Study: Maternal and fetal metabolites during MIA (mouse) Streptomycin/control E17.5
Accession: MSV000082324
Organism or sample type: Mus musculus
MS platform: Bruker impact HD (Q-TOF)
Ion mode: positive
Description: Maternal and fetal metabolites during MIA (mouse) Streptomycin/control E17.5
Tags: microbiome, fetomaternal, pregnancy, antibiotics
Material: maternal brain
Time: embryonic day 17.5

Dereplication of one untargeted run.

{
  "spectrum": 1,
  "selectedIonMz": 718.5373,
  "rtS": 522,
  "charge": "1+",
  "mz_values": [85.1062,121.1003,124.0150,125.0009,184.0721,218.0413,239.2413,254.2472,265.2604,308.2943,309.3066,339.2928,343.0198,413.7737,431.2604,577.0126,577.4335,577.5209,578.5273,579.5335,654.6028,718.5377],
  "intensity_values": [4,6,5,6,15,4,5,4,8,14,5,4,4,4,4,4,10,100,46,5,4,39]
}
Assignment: The ion is C39H77NO8P+. Likely class: Glycerophospholipids.
Peaks: m/z 125.0009 C2H6O4P+; m/z 308.2943 C20H38NO+; m/z 577.5209 C37H69O4+; m/z 578.5273 C33H73NO4P+; m/z 718.5377 C39H77NO8P+ (precursor)

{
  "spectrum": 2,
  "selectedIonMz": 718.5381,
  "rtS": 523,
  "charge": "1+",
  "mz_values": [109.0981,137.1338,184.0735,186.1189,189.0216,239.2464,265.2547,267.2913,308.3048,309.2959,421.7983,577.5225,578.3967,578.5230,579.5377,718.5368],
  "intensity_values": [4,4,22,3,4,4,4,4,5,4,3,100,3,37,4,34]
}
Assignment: The ion is C39H77NO8P+. Likely class: Glycerophospholipids.
Peaks: m/z 184.0735 C5H15NO4P+; m/z 577.5225 C37H69O4+; m/z 579.5377 C37H71O4+; m/z 718.5368 C39H77NO8P+ (precursor)

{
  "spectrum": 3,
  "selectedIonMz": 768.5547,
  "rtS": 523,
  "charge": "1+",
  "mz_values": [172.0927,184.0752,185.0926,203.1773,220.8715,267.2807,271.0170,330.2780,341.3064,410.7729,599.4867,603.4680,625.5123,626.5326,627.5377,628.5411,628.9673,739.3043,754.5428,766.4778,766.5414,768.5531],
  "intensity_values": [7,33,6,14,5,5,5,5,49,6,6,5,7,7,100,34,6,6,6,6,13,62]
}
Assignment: The ion is C43H79NO8P+. Likely class: Glycerophospholipids.
Peaks: m/z 184.0752 C12H10NO+; m/z 271.0170 C14H8O4P+; m/z 341.3064 C21H41O3+; m/z 627.5377 C41H71O4+; m/z 754.5428 C42H77NO8P+ (loss of CH2); m/z 768.5531 C43H79NO8P+ (precursor)

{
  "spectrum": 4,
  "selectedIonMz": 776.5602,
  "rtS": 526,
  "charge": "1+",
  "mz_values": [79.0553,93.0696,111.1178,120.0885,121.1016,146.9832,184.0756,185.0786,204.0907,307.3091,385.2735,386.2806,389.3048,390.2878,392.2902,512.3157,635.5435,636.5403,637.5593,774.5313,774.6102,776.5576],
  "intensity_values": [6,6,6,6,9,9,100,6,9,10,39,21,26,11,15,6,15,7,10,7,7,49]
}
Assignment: The ion is C45H79NO7P+. Likely class: Glycerophospholipids.
Peaks: m/z 79.0553 C6H7+; m/z 93.0696 C7H9+; m/z 111.1178 C8H15+; m/z 121.1016 C9H13+; m/z 184.0756 C12H10NO+; m/z 386.2806 C25H38O3+•; m/z 389.3048 C25H41O3+; m/z 512.3157 C27H47NO6P+; m/z 635.5435 C43H71O3+; m/z 637.5593 C43H73O3+; m/z 776.5576 C45H79NO7P+ (precursor)

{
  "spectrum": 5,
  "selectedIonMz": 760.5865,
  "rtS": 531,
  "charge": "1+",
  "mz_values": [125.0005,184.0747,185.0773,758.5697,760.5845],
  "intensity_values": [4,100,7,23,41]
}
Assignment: Fragments are those of a phosphatidylcholine. Mass fits PC 34:1, C42H82NO8P, as [M+H]+.
Peaks: m/z 184.0747 C5H15NO4P+; m/z 760.5845 C42H83NO8P+ (precursor)
